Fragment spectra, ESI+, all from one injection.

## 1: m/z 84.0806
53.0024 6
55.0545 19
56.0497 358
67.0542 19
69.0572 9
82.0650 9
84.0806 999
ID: Ion formula C5H10N+; adduct and structure open. Eluted at 6.4 min.

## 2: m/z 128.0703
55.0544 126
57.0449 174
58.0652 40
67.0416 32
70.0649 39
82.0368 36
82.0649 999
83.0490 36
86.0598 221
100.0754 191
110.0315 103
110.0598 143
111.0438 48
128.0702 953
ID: Fragments: 110.0598 C6H8NO+, 100.0754 C5H10NO+, 86.0598 C4H8NO+, 82.0649 C5H8N+. Ion formula C6H10NO2+; adduct and structure open. Eluted at 6.6 min.

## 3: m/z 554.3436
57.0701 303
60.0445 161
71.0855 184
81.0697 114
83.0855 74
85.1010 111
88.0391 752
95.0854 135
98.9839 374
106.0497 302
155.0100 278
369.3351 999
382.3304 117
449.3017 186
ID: Assigned ions: 369.3351 C23H45O3+, 98.9839 H4O4P+, 88.0391 C3H6NO2+. [M+H]+ of LPS 20:0, C26H52NO9P. Eluted at 5.7 min.

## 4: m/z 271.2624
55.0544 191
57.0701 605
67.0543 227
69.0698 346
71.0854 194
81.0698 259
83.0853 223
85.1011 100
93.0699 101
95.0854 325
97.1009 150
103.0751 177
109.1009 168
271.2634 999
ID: Ion C17H35O2+, likely [M+H]+ of C17H34O2; structure open. Likely class: Fatty Acyls. Eluted at 6.9 min.

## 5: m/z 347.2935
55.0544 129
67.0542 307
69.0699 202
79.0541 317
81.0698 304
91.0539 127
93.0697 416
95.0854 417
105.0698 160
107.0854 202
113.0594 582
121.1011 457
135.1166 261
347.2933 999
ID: Assigned ions: 121.1011 C9H13+, 113.0594 C6H9O2+, 95.0854 C7H11+. Ion formula C23H39O2+; adduct and structure open. Eluted at 7.1 min.

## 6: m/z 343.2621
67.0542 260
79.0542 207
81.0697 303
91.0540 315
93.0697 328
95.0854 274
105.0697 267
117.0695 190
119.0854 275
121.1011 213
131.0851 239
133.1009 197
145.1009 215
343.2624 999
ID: Fragments: 93.0697 C7H9+, 91.0540 C7H7+. Ion formula C23H35O2+; adduct and structure open. Likely class: Fatty Acyls. Eluted at 6.9 min.

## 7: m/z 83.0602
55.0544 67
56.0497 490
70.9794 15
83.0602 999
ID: Ion C4H7N2+, likely [M+H]+ of C4H6N2; structure open. Eluted at 5.7 min.
Structure candidates for C4H6N2 [M+H]+, most likely first: Fomepizole, Cc1cn[nH]c1, p=0.35; 1-Methylimidazole, Cn1ccnc1, p=0.12; 4-methylimidazole, Cc1cnc[nH]1, p=0.08; other, p=0.45

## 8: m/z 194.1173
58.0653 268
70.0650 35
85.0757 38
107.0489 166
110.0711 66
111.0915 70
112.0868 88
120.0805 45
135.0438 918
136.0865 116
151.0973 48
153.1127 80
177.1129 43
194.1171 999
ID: Main product ions: 135.0438 C8H7O2+, 107.0489 C7H7O+, 58.0653 C3H8N+. Ion C11H16NO2+, likely [M+H]+ of C11H15NO2; structure open. Eluted at 5.5 min.

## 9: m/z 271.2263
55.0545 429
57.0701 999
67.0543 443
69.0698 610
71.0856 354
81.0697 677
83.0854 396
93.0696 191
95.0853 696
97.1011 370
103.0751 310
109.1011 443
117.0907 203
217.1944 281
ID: Assigned ions: 95.0853 C7H11+, 81.0697 C6H9+, 57.0701 C4H9+. Level 3: related to FA 14:1, with +C2H4O (+44.0262 Da). So [M+H]+ of C16H30O3. Treat the relationship as a lead only. Eluted at 6.8 min.

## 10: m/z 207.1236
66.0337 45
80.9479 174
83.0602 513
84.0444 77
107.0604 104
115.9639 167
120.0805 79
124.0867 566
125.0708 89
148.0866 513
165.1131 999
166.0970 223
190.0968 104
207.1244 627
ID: Peaks explained: 166.0970 C8H12N3O+, 165.1131 C8H13N4+, 148.0866 C8H10N3+, 124.0867 C6H10N3+, 107.0604 C6H7N2+, 83.0602 C4H7N2+. Ion C10H15N4O+, likely [M+H]+ of C10H14N4O; structure open. Eluted at 5.5 min.

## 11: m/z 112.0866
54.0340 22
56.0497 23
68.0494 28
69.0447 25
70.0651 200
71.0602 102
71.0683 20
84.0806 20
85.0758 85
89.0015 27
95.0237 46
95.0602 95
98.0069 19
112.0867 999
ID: Fragments: 95.0602 C5H7N2+, 71.0602 C3H7N2+, 70.0651 C4H8N+. Ion formula C5H10N3+; adduct and structure open. Eluted at 5.5 min.

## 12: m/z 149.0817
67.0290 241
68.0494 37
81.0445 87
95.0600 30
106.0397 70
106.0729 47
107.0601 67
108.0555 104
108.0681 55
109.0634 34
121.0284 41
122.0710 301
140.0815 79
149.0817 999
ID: Main product ions: 122.0710 C6H8N3+, 108.0555 C5H6N3+, 67.0290 C3H3N2+. Ion formula C7H9N4+; adduct and structure open. Eluted at 5.3 min.

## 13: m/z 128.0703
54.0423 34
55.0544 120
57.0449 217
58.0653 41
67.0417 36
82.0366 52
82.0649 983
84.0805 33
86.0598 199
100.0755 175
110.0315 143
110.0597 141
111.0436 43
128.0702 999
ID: Main product ions: 111.0436 C6H7O2+, 110.0597 C6H8NO+, 100.0755 C5H10NO+, 86.0598 C4H8NO+, 82.0649 C5H8N+, 55.0544 C4H7+. Ion formula C6H10NO2+; adduct and structure open. Eluted at 7.0 min.

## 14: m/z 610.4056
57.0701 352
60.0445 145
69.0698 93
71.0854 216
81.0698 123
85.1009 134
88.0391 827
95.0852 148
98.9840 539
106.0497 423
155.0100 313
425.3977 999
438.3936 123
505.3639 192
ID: Fragments: 425.3977 C27H53O3+, 88.0391 C3H6NO2+. [M+H]+ of LPS 24:0, C30H60NO9P. Eluted at 5.8 min.

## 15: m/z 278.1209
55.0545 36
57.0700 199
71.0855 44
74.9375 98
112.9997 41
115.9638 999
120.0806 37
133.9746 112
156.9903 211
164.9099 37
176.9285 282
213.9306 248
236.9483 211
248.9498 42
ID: Unknown. Eluted at 5.7 min.

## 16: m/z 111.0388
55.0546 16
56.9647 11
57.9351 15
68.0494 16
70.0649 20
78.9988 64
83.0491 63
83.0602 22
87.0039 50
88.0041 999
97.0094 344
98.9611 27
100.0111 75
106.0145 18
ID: Not annotated. Eluted at 5.9 min.

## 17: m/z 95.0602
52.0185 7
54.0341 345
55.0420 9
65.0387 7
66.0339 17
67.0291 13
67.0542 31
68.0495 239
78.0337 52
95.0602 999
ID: Fragments: 78.0337 C5H4N+, 68.0495 C4H6N+, 54.0341 C3H4N+. Ion formula C5H7N2+; adduct and structure open. Likely class: Organonitrogen compounds. Eluted at 5.4 min.

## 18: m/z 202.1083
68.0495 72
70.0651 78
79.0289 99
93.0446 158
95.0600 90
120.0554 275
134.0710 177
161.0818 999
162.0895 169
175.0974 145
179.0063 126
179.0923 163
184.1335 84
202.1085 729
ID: Peaks explained: 175.0974 C9H11N4+, 161.0818 C8H9N4+, 134.0710 C7H8N3+, 120.0554 C6H6N3+, 93.0446 C5H5N2+, 79.0289 C4H3N2+. Ion formula C10H12N5+; adduct and structure open. Eluted at 5.3 min.

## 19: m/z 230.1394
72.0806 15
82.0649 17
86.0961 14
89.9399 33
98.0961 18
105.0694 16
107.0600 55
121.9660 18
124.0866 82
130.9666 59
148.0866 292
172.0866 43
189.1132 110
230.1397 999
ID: Fragment formulas: 189.1132 C10H13N4+, 172.0866 C10H10N3+, 148.0866 C8H10N3+, 124.0866 C6H10N3+, 107.0600 C6H7N2+, 98.0961 C6H12N+. Ion formula C12H16N5+; adduct and structure open. Likely class: Diazines. Eluted at 5.5 min.

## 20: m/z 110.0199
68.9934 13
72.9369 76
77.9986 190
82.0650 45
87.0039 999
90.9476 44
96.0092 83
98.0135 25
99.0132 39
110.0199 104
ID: Unknown. Eluted at 5.7 min.

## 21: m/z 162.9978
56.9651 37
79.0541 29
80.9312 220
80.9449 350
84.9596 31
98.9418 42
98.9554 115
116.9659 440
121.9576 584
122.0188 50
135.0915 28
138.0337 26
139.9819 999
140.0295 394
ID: No annotation. Eluted at 6.0 min.

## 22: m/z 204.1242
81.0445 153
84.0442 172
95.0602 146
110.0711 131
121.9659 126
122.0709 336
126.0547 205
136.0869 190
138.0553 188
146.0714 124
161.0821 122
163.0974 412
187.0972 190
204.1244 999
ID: Fragment formulas: 163.0974 C8H11N4+, 136.0869 C7H10N3+, 122.0709 C6H8N3+. Ion formula C10H14N5+; adduct and structure open. Eluted at 5.5 min.

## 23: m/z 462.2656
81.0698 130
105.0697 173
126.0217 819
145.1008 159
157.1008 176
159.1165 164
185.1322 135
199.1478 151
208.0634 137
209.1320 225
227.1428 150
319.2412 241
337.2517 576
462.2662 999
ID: Assigned ions: 337.2517 C24H33O+, 319.2412 C24H31+, 126.0217 C2H8NO3S+. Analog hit: Taurocholic acid | CC(CCC(=O)NCCS(=O)(=O)O)C1CCC2C3C(O)CC4CC(O)CCC4(C)C3CC(O)C12C | [M+H-2H2O]+ | delta -18.0106 | -H2O. Ion formula C26H40NO4S+. The scaffold is a hypothesis. Eluted at 6.0 min.

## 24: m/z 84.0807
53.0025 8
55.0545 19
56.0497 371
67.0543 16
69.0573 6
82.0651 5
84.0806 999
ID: Fragment formulas: 67.0543 C5H7+, 56.0497 C3H6N+, 55.0545 C4H7+. Ion formula C5H10N+; adduct and structure open. Eluted at 7.1 min.

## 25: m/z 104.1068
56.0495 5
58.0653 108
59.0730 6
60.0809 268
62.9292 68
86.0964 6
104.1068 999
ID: Main product ions: 60.0809 C3H10N+, 58.0653 C3H8N+. [M]+ of C5H14NO: Choline, C[N+](C)(C)CCO. Likely class: Organonitrogen compounds. Eluted at 5.5 min.
Structure candidates for C5H14NO [M]+, most likely first: Choline, C[N+](C)(C)CCO, p=0.92; other, p=0.08

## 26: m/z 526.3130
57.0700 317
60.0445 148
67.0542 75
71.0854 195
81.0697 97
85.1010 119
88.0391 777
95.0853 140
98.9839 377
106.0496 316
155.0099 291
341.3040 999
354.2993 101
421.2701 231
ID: Peaks explained: 341.3040 C21H41O3+, 88.0391 C3H6NO2+. [M+H]+ of LPS 18:0, C24H48NO9P. Eluted at 5.9 min.

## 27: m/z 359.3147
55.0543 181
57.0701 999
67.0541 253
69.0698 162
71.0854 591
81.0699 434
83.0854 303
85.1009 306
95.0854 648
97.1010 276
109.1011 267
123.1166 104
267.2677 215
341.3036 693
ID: Peaks explained: 341.3036 C21H41O3+, 57.0701 C4H9+. Ion C21H43O4+, likely [M+H]+ of C21H42O4; structure open. Likely class: Glycerolipids. Eluted at 6.5 min.

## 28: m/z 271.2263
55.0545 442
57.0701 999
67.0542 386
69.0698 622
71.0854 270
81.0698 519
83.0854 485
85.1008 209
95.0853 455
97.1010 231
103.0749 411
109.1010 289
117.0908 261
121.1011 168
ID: Assigned ions: 69.0698 C5H9+, 57.0701 C4H9+. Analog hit: FA 14:1 | [M+H]+ | delta +44.0262 | +C2H4O. Formula C16H30O3, [M+H]+. The scaffold is a hypothesis. Eluted at 7.2 min.

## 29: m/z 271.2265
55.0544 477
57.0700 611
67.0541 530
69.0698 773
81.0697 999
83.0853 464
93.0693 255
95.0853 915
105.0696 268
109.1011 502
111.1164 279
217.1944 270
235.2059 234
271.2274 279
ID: Main product ions: 95.0853 C7H11+, 81.0697 C6H9+, 69.0698 C5H9+. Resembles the [M+H]+ spectrum of 8-hydroxy-8-(3-octyloxiran-2-yl)octanoic acid (CCCCCCCCC1OC1C(O)CCCCCCC(=O)O, m/z 315.2530); the precursor differs by -C2H4O. That gives C16H30O3 ([M+H]+). Treat the relationship as a lead only. Eluted at 6.1 min.

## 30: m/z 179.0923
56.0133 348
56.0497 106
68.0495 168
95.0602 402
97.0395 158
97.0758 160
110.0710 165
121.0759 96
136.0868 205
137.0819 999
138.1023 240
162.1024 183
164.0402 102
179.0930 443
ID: Peaks explained: 137.0819 C6H9N4+, 136.0868 C7H10N3+, 95.0602 C5H7N2+, 56.0133 C2H2NO+. Ion formula C8H11N4O+; adduct and structure open. Eluted at 5.4 min.

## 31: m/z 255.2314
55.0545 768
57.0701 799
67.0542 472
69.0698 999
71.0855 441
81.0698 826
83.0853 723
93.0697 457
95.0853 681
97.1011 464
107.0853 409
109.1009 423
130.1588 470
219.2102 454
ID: Main product ions: 81.0698 C6H9+, 69.0698 C5H9+, 57.0701 C4H9+, 55.0545 C4H7+. Ion formula C16H31O2+; adduct and structure open. Likely class: Fatty Acyls. Eluted at 6.8 min.

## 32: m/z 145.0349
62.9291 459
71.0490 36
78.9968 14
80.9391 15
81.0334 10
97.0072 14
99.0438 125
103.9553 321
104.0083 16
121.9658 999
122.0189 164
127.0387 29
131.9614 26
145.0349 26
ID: Not annotated. Eluted at 6.1 min.

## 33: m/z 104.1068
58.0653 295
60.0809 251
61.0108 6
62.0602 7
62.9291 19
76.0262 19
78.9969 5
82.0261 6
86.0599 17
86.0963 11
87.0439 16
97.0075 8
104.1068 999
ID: Peaks explained: 60.0809 C3H10N+, 58.0653 C3H8N+. [M]+ of C5H14NO: Choline, C[N+](C)(C)CCO. Likely class: Organonitrogen compounds. Eluted at 7.3 min.
Structure candidates for C5H14NO [M]+, most likely first: Choline, C[N+](C)(C)CCO, p=0.97; other, p=0.03

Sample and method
Instrument: Q Exactive
Preparation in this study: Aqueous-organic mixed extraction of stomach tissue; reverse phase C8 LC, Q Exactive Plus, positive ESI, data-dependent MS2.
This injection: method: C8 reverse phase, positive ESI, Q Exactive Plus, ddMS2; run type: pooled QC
Dataset: Mice GIMap Stomach Positive
